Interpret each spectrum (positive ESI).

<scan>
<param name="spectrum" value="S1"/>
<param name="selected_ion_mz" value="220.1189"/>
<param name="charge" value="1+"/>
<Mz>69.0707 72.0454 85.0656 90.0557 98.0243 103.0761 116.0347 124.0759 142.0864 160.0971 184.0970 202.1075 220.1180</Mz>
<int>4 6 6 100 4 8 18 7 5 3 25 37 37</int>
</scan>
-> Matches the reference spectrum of pantothenic acid. Formula C9H17NO5, ion [M+H]+, structure CC(C)(CO)C(O)C(=O)NCCC(=O)O. No standard was run, so an isomer is possible. Class: Organic oxygen compounds > Organooxygen compounds. Eluted at 2.8 min.
Annotated peaks: 220.1180: C9H18NO5+ precursor | 184.0970: C9H14NO3+ (loss of 2 H2O) | 160.0971: C7H14NO3+ from *CNC(=O)C(O)C(C)(C)CO | 142.0864: C7H12NO2+ (loss of C2H6O3) | 124.0759: C7H10NO+ (loss of C2H8O4) | 116.0347: C4H6NO3+ from *C(=O)NCCC(=O)O | 103.0761: C5H11O2+ from *C(O)C(C)(C)CO | 98.0243: C4H4NO2+ (loss of C5H14O3) | 90.0557: C3H8NO2+ (loss of C6H10O3) | 85.0656: C5H9O+ (loss of C4H9NO4) | 72.0454: C3H6NO+ (loss of C6H12O4) | 69.0707: C5H9+ (loss of C4H9NO5)

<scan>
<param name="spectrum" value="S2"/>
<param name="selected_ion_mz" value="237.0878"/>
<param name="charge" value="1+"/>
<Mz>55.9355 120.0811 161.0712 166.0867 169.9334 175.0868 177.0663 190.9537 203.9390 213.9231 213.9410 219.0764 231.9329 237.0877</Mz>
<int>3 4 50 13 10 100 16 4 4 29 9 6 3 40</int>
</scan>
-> Composition C11H13N2O4+; not identified further. Eluted at 2.8 min.
Annotated peaks: 237.0877: C11H13N2O4+ precursor | 177.0663: C9H9N2O2+ (loss of C2H4O2) | 175.0868: C10H11N2O+ (loss of CH2O3) | 166.0867: C9H12NO2+ (loss of C2HNO2) | 161.0712: C9H9N2O+ (loss of C2H4O3) | 120.0811: C8H10N+ (loss of C3H3NO4)

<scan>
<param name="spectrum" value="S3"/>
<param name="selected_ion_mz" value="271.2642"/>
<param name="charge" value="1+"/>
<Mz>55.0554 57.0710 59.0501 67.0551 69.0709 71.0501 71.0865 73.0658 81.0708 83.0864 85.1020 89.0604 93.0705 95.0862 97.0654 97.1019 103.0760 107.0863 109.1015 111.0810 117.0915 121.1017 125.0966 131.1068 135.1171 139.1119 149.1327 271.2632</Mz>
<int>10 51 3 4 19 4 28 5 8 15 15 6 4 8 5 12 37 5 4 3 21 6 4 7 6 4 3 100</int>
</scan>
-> Ion C17H35O2+, likely [M+H]+ of C17H34O2; structure open. Eluted at 2.9 min.
Annotated peaks: 271.2632: C17H35O2+ precursor | 149.1327: C11H17+ (loss of C6H18O2) | 139.1119: C9H15O+ (loss of C8H20O) | 135.1171: C10H15+ (loss of C7H20O2) | 131.1068: C7H15O2+ (loss of C10H20) | 125.0966: C8H13O+ (loss of C9H22O) | 121.1017: C9H13+ (loss of C8H22O2) | 117.0915: C6H13O2+ (loss of C11H22) | 111.0810: C7H11O+ (loss of C10H24O) | 109.1015: C8H13+ (loss of C9H22O2) | 107.0863: C8H11+ (loss of C9H24O2) | 103.0760: C5H11O2+ (loss of C12H24) | 97.1019: C7H13+ (loss of C10H22O2) | 97.0654: C6H9O+ (loss of C11H26O) | 95.0862: C7H11+ (loss of C10H24O2) | 93.0705: C7H9+ (loss of C10H26O2) | 85.1020: C6H13+ (loss of C11H22O2) | 83.0864: C6H11+ (loss of C11H24O2) | 81.0708: C6H9+ (loss of C11H26O2) | 73.0658: C4H9O+ (loss of C13H26O) | 71.0865: C5H11+ | 71.0501: C4H7O+ | 69.0709: C5H9+ | 67.0551: C5H7+ | 59.0501: C3H7O+ | 57.0710: C4H9+ | 55.0554: C4H7+
Possible structures for C17H34O2 [M+H]+ (probability): Methyl hexadecanoate, CCCCCCCCCCCCCCCC(=O)OC 0.38 | something else 0.62

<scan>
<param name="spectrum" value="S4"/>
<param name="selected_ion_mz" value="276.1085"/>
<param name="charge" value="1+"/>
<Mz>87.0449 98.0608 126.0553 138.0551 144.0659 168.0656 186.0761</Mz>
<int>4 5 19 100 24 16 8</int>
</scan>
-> Composition C11H18NO7+; not identified further. Likely class: Organooxygen compounds. Eluted at 2.9 min.
Annotated peaks: 168.0656: C8H10NO3+ (loss of C3H8O4) | 144.0659: C6H10NO3+ (loss of C5H8O4) | 138.0551: C7H8NO2+ (loss of C4H10O5) | 126.0553: C6H8NO2+ (loss of C5H10O5) | 98.0608: C5H8NO+ (loss of C6H10O6)

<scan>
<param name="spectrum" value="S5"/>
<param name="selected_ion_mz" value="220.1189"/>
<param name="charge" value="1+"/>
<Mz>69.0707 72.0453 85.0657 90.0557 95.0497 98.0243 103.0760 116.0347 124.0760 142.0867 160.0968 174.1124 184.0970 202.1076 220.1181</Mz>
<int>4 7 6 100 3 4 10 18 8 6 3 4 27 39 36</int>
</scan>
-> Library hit: pantothenic acid; C9H17NO5; [M+H]+; CC(C)(CO)C(O)C(=O)NCCC(=O)O. Class: Organooxygen compounds. Eluted at 2.9 min.
Annotated peaks: 220.1181: C9H18NO5+ precursor | 202.1076: C9H16NO4+ (loss of H2O) | 184.0970: C9H14NO3+ (loss of 2 H2O) | 160.0968: C7H14NO3+ from *CNC(=O)C(O)C(C)(C)CO | 142.0867: C7H12NO2+ (loss of C2H6O3) | 124.0760: C7H10NO+ (loss of C2H8O4) | 116.0347: C4H6NO3+ from *C(=O)NCCC(=O)O | 103.0760: C5H11O2+ from *C(O)C(C)(C)CO | 98.0243: C4H4NO2+ (loss of C5H14O3) | 95.0497: C6H7O+ (loss of C3H11NO4) | 90.0557: C3H8NO2+ (loss of C6H10O3) | 85.0657: C5H9O+ (loss of C4H9NO4) | 72.0453: C3H6NO+ (loss of C6H12O4) | 69.0707: C5H9+ (loss of C4H9NO5)

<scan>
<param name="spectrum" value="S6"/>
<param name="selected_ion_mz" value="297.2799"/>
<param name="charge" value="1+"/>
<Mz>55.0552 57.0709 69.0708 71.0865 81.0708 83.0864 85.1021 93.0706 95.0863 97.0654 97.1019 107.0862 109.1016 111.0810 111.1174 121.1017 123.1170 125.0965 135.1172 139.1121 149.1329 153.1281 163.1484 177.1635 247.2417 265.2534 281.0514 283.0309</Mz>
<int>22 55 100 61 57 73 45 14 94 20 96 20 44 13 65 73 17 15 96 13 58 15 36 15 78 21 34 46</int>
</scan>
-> Composition C19H37O2+; not identified further. Likely class: Fatty Acyls. Eluted at 2.9 min.
Annotated peaks: 265.2534: C18H33O+ (loss of CH4O) | 163.1484: C12H19+ (loss of C7H18O2) | 153.1281: C10H17O+ (loss of C9H20O) | 149.1329: C11H17+ (loss of C8H20O2) | 139.1121: C9H15O+ (loss of C10H22O) | 135.1172: C10H15+ (loss of C9H22O2) | 125.0965: C8H13O+ (loss of C11H24O) | 123.1170: C9H15+ (loss of C10H22O2) | 121.1017: C9H13+ (loss of C10H24O2) | 111.1174: C8H15+ (loss of C11H22O2) | 111.0810: C7H11O+ (loss of C12H26O) | 109.1016: C8H13+ (loss of C11H24O2) | 107.0862: C8H11+ (loss of C11H26O2) | 97.1019: C7H13+ | 97.0654: C6H9O+ | 95.0863: C7H11+ | 93.0706: C7H9+ | 85.1021: C6H13+ | 83.0864: C6H11+ | 81.0708: C6H9+ | 71.0865: C5H11+ | 69.0708: C5H9+ | 57.0709: C4H9+ | 55.0552: C4H7+

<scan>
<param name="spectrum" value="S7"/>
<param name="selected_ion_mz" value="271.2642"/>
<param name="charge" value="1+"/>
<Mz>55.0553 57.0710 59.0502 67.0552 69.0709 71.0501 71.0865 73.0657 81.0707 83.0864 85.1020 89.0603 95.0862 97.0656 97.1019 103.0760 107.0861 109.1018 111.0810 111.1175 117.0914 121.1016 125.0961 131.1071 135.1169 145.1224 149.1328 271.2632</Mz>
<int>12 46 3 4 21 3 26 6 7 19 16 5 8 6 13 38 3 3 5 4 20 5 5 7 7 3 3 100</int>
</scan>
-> Ion C17H35O2+, likely [M+H]+ of C17H34O2; structure open. Likely class: Fatty Acyls. Eluted at 2.9 min.
Annotated peaks: 271.2632: C17H35O2+ precursor | 149.1328: C11H17+ (loss of C6H18O2) | 145.1224: C8H17O2+ (loss of C9H18) | 135.1169: C10H15+ (loss of C7H20O2) | 131.1071: C7H15O2+ (loss of C10H20) | 125.0961: C8H13O+ (loss of C9H22O) | 121.1016: C9H13+ (loss of C8H22O2) | 117.0914: C6H13O2+ (loss of C11H22) | 111.1175: C8H15+ (loss of C9H20O2) | 111.0810: C7H11O+ (loss of C10H24O) | 109.1018: C8H13+ (loss of C9H22O2) | 107.0861: C8H11+ (loss of C9H24O2) | 103.0760: C5H11O2+ (loss of C12H24) | 97.1019: C7H13+ (loss of C10H22O2) | 97.0656: C6H9O+ (loss of C11H26O) | 95.0862: C7H11+ (loss of C10H24O2) | 85.1020: C6H13+ (loss of C11H22O2) | 83.0864: C6H11+ (loss of C11H24O2) | 81.0707: C6H9+ (loss of C11H26O2) | 73.0657: C4H9O+ (loss of C13H26O) | 71.0865: C5H11+ | 71.0501: C4H7O+ | 69.0709: C5H9+ | 67.0552: C5H7+ | 59.0502: C3H7O+ | 57.0710: C4H9+ | 55.0553: C4H7+
Possible structures for C17H34O2 [M+H]+ (probability): Methyl hexadecanoate, CCCCCCCCCCCCCCCC(=O)OC 0.38 | something else 0.62

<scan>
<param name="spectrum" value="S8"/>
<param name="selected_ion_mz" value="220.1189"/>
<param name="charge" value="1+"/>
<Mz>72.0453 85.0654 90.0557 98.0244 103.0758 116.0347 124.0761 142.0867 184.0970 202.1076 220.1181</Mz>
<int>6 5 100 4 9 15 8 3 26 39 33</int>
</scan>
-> [M+H]+ of pantothenic acid (C9H17NO5); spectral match. CC(C)(CO)C(O)C(=O)NCCC(=O)O. Eluted at 2.9 min.
Annotated peaks: 220.1181: C9H18NO5+ precursor | 184.0970: C9H14NO3+ (loss of 2 H2O) | 142.0867: C7H12NO2+ (loss of C2H6O3) | 124.0761: C7H10NO+ (loss of C2H8O4) | 116.0347: C4H6NO3+ from *C(=O)NCCC(=O)O | 103.0758: C5H11O2+ from *C(O)C(C)(C)CO | 98.0244: C4H4NO2+ (loss of C5H14O3) | 90.0557: C3H8NO2+ (loss of C6H10O3) | 85.0654: C5H9O+ (loss of C4H9NO4) | 72.0453: C3H6NO+ (loss of C6H12O4)

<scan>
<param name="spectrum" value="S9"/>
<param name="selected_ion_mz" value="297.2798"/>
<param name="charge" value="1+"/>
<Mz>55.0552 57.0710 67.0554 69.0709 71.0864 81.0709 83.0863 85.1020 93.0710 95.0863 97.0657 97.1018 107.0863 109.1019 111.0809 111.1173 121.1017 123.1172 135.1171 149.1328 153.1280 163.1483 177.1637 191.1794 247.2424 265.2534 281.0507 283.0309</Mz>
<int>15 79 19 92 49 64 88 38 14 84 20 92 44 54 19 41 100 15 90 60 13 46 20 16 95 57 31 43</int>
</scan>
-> Composition C19H37O2+; not identified further. Eluted at 2.9 min.
Annotated peaks: 265.2534: C18H33O+ (loss of CH4O) | 163.1483: C12H19+ (loss of C7H18O2) | 153.1280: C10H17O+ (loss of C9H20O) | 149.1328: C11H17+ (loss of C8H20O2) | 135.1171: C10H15+ (loss of C9H22O2) | 123.1172: C9H15+ (loss of C10H22O2) | 121.1017: C9H13+ (loss of C10H24O2) | 111.1173: C8H15+ (loss of C11H22O2) | 111.0809: C7H11O+ (loss of C12H26O) | 109.1019: C8H13+ (loss of C11H24O2) | 107.0863: C8H11+ (loss of C11H26O2) | 97.1018: C7H13+ | 97.0657: C6H9O+ | 95.0863: C7H11+ | 93.0710: C7H9+ | 85.1020: C6H13+ | 83.0863: C6H11+ | 81.0709: C6H9+ | 71.0864: C5H11+ | 69.0709: C5H9+ | 67.0554: C5H7+ | 57.0710: C4H9+ | 55.0552: C4H7+

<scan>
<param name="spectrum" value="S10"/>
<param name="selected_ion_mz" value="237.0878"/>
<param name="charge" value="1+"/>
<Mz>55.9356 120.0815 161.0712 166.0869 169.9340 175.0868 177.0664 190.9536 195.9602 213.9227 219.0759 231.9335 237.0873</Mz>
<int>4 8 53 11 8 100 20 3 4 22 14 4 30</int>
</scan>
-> Composition C11H13N2O4+; not identified further. Eluted at 2.9 min.
Annotated peaks: 237.0873: C11H13N2O4+ precursor | 177.0664: C9H9N2O2+ (loss of C2H4O2) | 175.0868: C10H11N2O+ (loss of CH2O3) | 166.0869: C9H12NO2+ (loss of C2HNO2) | 161.0712: C9H9N2O+ (loss of C2H4O3) | 120.0815: C8H10N+ (loss of C3H3NO4)

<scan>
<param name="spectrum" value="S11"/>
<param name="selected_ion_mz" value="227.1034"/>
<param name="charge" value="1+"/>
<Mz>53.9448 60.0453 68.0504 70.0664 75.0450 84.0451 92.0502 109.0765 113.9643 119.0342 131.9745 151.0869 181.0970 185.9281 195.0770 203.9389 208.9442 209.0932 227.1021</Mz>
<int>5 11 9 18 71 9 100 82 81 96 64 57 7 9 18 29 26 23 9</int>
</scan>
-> Ion formula probably C10H15N2O4+. Eluted at 2.9 min.
Annotated peaks: 227.1021: C10H15N2O4+ precursor | 209.0932: C10H13N2O3+ (loss of H2O) | 195.0770: C9H11N2O3+ (loss of CH4O) | 151.0869: C8H11N2O+ (loss of C2H4O3) | 119.0342: C4H7O4+ (loss of C6H8N2) | 109.0765: C6H9N2+ (loss of C4H6O4) | 92.0502: C6H6N+ (loss of C4H9NO4) | 84.0451: C4H6NO+ (loss of C6H9NO3) | 75.0450: C3H7O2+ (loss of C7H8N2O2) | 70.0664: C4H8N+ (loss of C6H7NO4) | 68.0504: C4H6N+ (loss of C6H9NO4) | 60.0453: C2H6NO+ (loss of C8H9NO3)

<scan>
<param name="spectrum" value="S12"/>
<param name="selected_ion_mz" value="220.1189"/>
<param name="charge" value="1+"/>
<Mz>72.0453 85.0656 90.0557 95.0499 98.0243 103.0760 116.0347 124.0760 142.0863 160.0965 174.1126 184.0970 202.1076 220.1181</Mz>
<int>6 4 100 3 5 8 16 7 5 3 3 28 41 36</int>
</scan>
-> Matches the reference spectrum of pantothenic acid. Formula C9H17NO5, ion [M+H]+, structure CC(C)(CO)C(O)C(=O)NCCC(=O)O. Eluted at 2.9 min.
Annotated peaks: 220.1181: C9H18NO5+ precursor | 202.1076: C9H16NO4+ (loss of H2O) | 184.0970: C9H14NO3+ (loss of 2 H2O) | 174.1126: C8H16NO3+ (loss of CH2O2) | 142.0863: C7H12NO2+ (loss of C2H6O3) | 124.0760: C7H10NO+ (loss of C2H8O4) | 116.0347: C4H6NO3+ from *C(=O)NCCC(=O)O | 103.0760: C5H11O2+ from *C(O)C(C)(C)CO | 98.0243: C4H4NO2+ (loss of C5H14O3) | 95.0499: C6H7O+ (loss of C3H11NO4) | 90.0557: C3H8NO2+ (loss of C6H10O3) | 85.0656: C5H9O+ (loss of C4H9NO4) | 72.0453: C3H6NO+ (loss of C6H12O4)

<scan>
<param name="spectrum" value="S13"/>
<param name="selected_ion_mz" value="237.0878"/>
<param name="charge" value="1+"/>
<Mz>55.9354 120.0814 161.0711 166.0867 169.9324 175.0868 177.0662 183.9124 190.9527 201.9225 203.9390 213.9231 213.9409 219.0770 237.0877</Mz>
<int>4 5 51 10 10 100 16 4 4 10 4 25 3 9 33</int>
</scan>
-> Composition C11H13N2O4+; not identified further. Eluted at 2.9 min.
Annotated peaks: 237.0877: C11H13N2O4+ precursor | 219.0770: C11H11N2O3+ (loss of H2O) | 177.0662: C9H9N2O2+ (loss of C2H4O2) | 175.0868: C10H11N2O+ (loss of CH2O3) | 166.0867: C9H12NO2+ (loss of C2HNO2) | 161.0711: C9H9N2O+ (loss of C2H4O3) | 120.0814: C8H10N+ (loss of C3H3NO4)

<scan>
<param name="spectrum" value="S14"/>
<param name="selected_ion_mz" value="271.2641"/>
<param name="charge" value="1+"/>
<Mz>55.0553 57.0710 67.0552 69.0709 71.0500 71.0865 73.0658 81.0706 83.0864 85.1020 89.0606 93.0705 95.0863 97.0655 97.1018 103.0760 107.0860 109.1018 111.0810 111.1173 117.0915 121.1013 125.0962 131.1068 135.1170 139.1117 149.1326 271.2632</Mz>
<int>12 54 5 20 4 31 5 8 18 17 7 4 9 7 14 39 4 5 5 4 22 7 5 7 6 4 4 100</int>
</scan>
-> Ion C17H35O2+, likely [M+H]+ of C17H34O2; structure open. Likely class: Fatty Acyls. Eluted at 2.9 min.
Annotated peaks: 271.2632: C17H35O2+ precursor | 149.1326: C11H17+ (loss of C6H18O2) | 139.1117: C9H15O+ (loss of C8H20O) | 135.1170: C10H15+ (loss of C7H20O2) | 131.1068: C7H15O2+ (loss of C10H20) | 125.0962: C8H13O+ (loss of C9H22O) | 121.1013: C9H13+ (loss of C8H22O2) | 117.0915: C6H13O2+ (loss of C11H22) | 111.1173: C8H15+ (loss of C9H20O2) | 111.0810: C7H11O+ (loss of C10H24O) | 109.1018: C8H13+ (loss of C9H22O2) | 107.0860: C8H11+ (loss of C9H24O2) | 103.0760: C5H11O2+ (loss of C12H24) | 97.1018: C7H13+ (loss of C10H22O2) | 97.0655: C6H9O+ (loss of C11H26O) | 95.0863: C7H11+ (loss of C10H24O2) | 93.0705: C7H9+ (loss of C10H26O2) | 85.1020: C6H13+ (loss of C11H22O2) | 83.0864: C6H11+ (loss of C11H24O2) | 81.0706: C6H9+ (loss of C11H26O2) | 73.0658: C4H9O+ (loss of C13H26O) | 71.0865: C5H11+ | 71.0500: C4H7O+ | 69.0709: C5H9+ | 67.0552: C5H7+ | 57.0710: C4H9+ | 55.0553: C4H7+
Possible structures for C17H34O2 [M+H]+ (probability): Methyl hexadecanoate, CCCCCCCCCCCCCCCC(=O)OC 0.38 | something else 0.62

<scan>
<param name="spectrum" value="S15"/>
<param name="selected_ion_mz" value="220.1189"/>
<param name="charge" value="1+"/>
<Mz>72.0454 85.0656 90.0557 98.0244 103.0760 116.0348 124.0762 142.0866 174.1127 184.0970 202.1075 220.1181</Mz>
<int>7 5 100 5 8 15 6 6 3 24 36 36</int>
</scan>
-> [M+H]+ of pantothenic acid (C9H17NO5); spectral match. CC(C)(CO)C(O)C(=O)NCCC(=O)O. (Organic oxygen compounds / Organooxygen compounds). Eluted at 2.9 min.
Annotated peaks: 220.1181: C9H18NO5+ precursor | 184.0970: C9H14NO3+ (loss of 2 H2O) | 174.1127: C8H16NO3+ (loss of CH2O2) | 142.0866: C7H12NO2+ (loss of C2H6O3) | 124.0762: C7H10NO+ (loss of C2H8O4) | 116.0348: C4H6NO3+ from *C(=O)NCCC(=O)O | 103.0760: C5H11O2+ from *C(O)C(C)(C)CO | 98.0244: C4H4NO2+ (loss of C5H14O3) | 90.0557: C3H8NO2+ (loss of C6H10O3) | 85.0656: C5H9O+ (loss of C4H9NO4) | 72.0454: C3H6NO+ (loss of C6H12O4)

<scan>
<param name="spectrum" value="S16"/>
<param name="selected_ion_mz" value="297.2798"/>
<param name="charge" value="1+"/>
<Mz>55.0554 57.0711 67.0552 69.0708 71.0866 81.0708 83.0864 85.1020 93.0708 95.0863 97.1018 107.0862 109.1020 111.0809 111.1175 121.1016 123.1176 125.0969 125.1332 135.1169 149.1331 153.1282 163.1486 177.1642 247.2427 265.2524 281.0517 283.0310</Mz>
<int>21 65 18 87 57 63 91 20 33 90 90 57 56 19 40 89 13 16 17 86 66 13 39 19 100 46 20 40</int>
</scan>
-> Composition C19H37O2+; not identified further. Likely class: Fatty Acyls. Eluted at 2.9 min.
Annotated peaks: 247.2427: C18H31+ (loss of CH6O2) | 163.1486: C12H19+ (loss of C7H18O2) | 153.1282: C10H17O+ (loss of C9H20O) | 149.1331: C11H17+ (loss of C8H20O2) | 135.1169: C10H15+ (loss of C9H22O2) | 125.1332: C9H17+ (loss of C10H20O2) | 125.0969: C8H13O+ (loss of C11H24O) | 123.1176: C9H15+ (loss of C10H22O2) | 121.1016: C9H13+ (loss of C10H24O2) | 111.1175: C8H15+ (loss of C11H22O2) | 111.0809: C7H11O+ (loss of C12H26O) | 109.1020: C8H13+ (loss of C11H24O2) | 107.0862: C8H11+ (loss of C11H26O2) | 97.1018: C7H13+ | 95.0863: C7H11+ | 93.0708: C7H9+ | 85.1020: C6H13+ | 83.0864: C6H11+ | 81.0708: C6H9+ | 71.0866: C5H11+ | 69.0708: C5H9+ | 67.0552: C5H7+ | 57.0711: C4H9+ | 55.0554: C4H7+

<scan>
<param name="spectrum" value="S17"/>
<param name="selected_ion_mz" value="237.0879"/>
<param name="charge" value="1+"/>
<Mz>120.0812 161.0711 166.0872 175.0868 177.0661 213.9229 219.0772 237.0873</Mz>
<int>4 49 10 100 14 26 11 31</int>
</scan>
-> Composition C11H13N2O4+; not identified further. Eluted at 2.9 min.
Annotated peaks: 237.0873: C11H13N2O4+ precursor | 219.0772: C11H11N2O3+ (loss of H2O) | 177.0661: C9H9N2O2+ (loss of C2H4O2) | 175.0868: C10H11N2O+ (loss of CH2O3) | 166.0872: C9H12NO2+ (loss of C2HNO2) | 161.0711: C9H9N2O+ (loss of C2H4O3)

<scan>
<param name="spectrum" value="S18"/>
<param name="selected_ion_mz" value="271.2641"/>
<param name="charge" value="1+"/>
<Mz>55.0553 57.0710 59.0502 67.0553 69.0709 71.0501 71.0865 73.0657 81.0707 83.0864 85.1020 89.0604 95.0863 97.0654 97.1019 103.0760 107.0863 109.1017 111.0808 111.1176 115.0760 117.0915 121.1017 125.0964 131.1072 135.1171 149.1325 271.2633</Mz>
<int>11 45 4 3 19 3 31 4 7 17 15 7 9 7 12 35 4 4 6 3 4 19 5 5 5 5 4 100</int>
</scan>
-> Ion C17H35O2+, likely [M+H]+ of C17H34O2; structure open. Likely class: Fatty Acyls. Eluted at 3.0 min.
Annotated peaks: 271.2633: C17H35O2+ precursor | 149.1325: C11H17+ (loss of C6H18O2) | 135.1171: C10H15+ (loss of C7H20O2) | 131.1072: C7H15O2+ (loss of C10H20) | 125.0964: C8H13O+ (loss of C9H22O) | 121.1017: C9H13+ (loss of C8H22O2) | 117.0915: C6H13O2+ (loss of C11H22) | 115.0760: C6H11O2+ (loss of C11H24) | 111.1176: C8H15+ (loss of C9H20O2) | 111.0808: C7H11O+ (loss of C10H24O) | 109.1017: C8H13+ (loss of C9H22O2) | 107.0863: C8H11+ (loss of C9H24O2) | 103.0760: C5H11O2+ (loss of C12H24) | 97.1019: C7H13+ (loss of C10H22O2) | 97.0654: C6H9O+ (loss of C11H26O) | 95.0863: C7H11+ (loss of C10H24O2) | 85.1020: C6H13+ (loss of C11H22O2) | 83.0864: C6H11+ (loss of C11H24O2) | 81.0707: C6H9+ (loss of C11H26O2) | 73.0657: C4H9O+ (loss of C13H26O) | 71.0865: C5H11+ | 71.0501: C4H7O+ | 69.0709: C5H9+ | 67.0553: C5H7+ | 59.0502: C3H7O+ | 57.0710: C4H9+ | 55.0553: C4H7+
Possible structures for C17H34O2 [M+H]+ (probability): Methyl hexadecanoate, CCCCCCCCCCCCCCCC(=O)OC 0.38 | something else 0.62

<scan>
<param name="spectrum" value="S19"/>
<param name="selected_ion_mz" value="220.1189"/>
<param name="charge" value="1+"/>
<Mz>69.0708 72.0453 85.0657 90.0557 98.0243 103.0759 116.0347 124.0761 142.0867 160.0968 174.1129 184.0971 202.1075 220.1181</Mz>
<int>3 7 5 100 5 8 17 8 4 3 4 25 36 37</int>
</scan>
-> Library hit: pantothenic acid; C9H17NO5; [M+H]+; CC(C)(CO)C(O)C(=O)NCCC(=O)O. Class: Organic oxygen compounds / Organooxygen compounds. Eluted at 3.0 min.
Annotated peaks: 220.1181: C9H18NO5+ precursor | 184.0971: C9H14NO3+ (loss of 2 H2O) | 174.1129: C8H16NO3+ (loss of CH2O2) | 160.0968: C7H14NO3+ from *CNC(=O)C(O)C(C)(C)CO | 142.0867: C7H12NO2+ (loss of C2H6O3) | 124.0761: C7H10NO+ (loss of C2H8O4) | 116.0347: C4H6NO3+ from *C(=O)NCCC(=O)O | 103.0759: C5H11O2+ from *C(O)C(C)(C)CO | 98.0243: C4H4NO2+ (loss of C5H14O3) | 90.0557: C3H8NO2+ (loss of C6H10O3) | 85.0657: C5H9O+ (loss of C4H9NO4) | 72.0453: C3H6NO+ (loss of C6H12O4) | 69.0708: C5H9+ (loss of C4H9NO5)

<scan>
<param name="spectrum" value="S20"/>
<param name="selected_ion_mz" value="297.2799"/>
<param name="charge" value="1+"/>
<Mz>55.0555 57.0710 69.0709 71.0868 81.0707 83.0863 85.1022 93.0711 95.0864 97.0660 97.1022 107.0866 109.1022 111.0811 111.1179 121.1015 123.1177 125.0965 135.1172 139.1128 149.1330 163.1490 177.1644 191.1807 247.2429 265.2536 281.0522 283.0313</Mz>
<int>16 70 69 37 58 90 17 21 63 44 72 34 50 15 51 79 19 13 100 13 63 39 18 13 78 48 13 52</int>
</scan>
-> Composition C19H37O2+; not identified further. Likely class: Fatty Acyls. Eluted at 3.0 min.
Annotated peaks: 265.2536: C18H33O+ (loss of CH4O) | 247.2429: C18H31+ (loss of CH6O2) | 163.1490: C12H19+ (loss of C7H18O2) | 149.1330: C11H17+ (loss of C8H20O2) | 139.1128: C9H15O+ (loss of C10H22O) | 135.1172: C10H15+ (loss of C9H22O2) | 125.0965: C8H13O+ (loss of C11H24O) | 123.1177: C9H15+ (loss of C10H22O2) | 121.1015: C9H13+ (loss of C10H24O2) | 111.1179: C8H15+ (loss of C11H22O2) | 111.0811: C7H11O+ (loss of C12H26O) | 109.1022: C8H13+ (loss of C11H24O2) | 107.0866: C8H11+ (loss of C11H26O2) | 97.1022: C7H13+ | 97.0660: C6H9O+ | 95.0864: C7H11+ | 93.0711: C7H9+ | 85.1022: C6H13+ | 83.0863: C6H11+ | 81.0707: C6H9+ | 71.0868: C5H11+ | 69.0709: C5H9+ | 57.0710: C4H9+ | 55.0555: C4H7+

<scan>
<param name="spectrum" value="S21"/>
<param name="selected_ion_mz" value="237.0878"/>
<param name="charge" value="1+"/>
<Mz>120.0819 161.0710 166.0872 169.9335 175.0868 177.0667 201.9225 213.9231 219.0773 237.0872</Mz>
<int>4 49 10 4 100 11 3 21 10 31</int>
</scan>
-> Composition C11H13N2O4+; not identified further. Eluted at 3.0 min.
Annotated peaks: 237.0872: C11H13N2O4+ precursor | 219.0773: C11H11N2O3+ (loss of H2O) | 177.0667: C9H9N2O2+ (loss of C2H4O2) | 175.0868: C10H11N2O+ (loss of CH2O3) | 166.0872: C9H12NO2+ (loss of C2HNO2) | 161.0710: C9H9N2O+ (loss of C2H4O3)

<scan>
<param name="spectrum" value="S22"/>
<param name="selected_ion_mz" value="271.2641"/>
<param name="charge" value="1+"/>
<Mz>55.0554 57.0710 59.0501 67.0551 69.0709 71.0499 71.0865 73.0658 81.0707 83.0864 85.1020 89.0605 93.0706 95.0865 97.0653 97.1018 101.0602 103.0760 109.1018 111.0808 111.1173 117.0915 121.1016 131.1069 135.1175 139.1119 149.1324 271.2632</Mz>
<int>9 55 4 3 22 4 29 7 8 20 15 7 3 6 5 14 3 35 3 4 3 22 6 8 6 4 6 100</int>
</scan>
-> Ion C17H35O2+, likely [M+H]+ of C17H34O2; structure open. Likely class: Fatty Acyls. Eluted at 3.0 min.
Annotated peaks: 271.2632: C17H35O2+ precursor | 149.1324: C11H17+ (loss of C6H18O2) | 139.1119: C9H15O+ (loss of C8H20O) | 135.1175: C10H15+ (loss of C7H20O2) | 131.1069: C7H15O2+ (loss of C10H20) | 121.1016: C9H13+ (loss of C8H22O2) | 117.0915: C6H13O2+ (loss of C11H22) | 111.1173: C8H15+ (loss of C9H20O2) | 111.0808: C7H11O+ (loss of C10H24O) | 109.1018: C8H13+ (loss of C9H22O2) | 103.0760: C5H11O2+ (loss of C12H24) | 101.0602: C5H9O2+ (loss of C12H26) | 97.1018: C7H13+ (loss of C10H22O2) | 97.0653: C6H9O+ (loss of C11H26O) | 95.0865: C7H11+ (loss of C10H24O2) | 93.0706: C7H9+ (loss of C10H26O2) | 85.1020: C6H13+ (loss of C11H22O2) | 83.0864: C6H11+ (loss of C11H24O2) | 81.0707: C6H9+ (loss of C11H26O2) | 73.0658: C4H9O+ (loss of C13H26O) | 71.0865: C5H11+ | 71.0499: C4H7O+ | 69.0709: C5H9+ | 67.0551: C5H7+ | 59.0501: C3H7O+ | 57.0710: C4H9+ | 55.0554: C4H7+
Possible structures for C17H34O2 [M+H]+ (probability): Methyl hexadecanoate, CCCCCCCCCCCCCCCC(=O)OC 0.38 | something else 0.62

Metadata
Organism: Streptomyces coelicolor
MS platform: Diones UltiMate 3000
Preparation in this study: Crude extracts of Streptomyces coelicolor analysed by UPLC-MS/MS on a Dionex UltiMate 3000 system.
Dataset: Streptomyces data August 2019
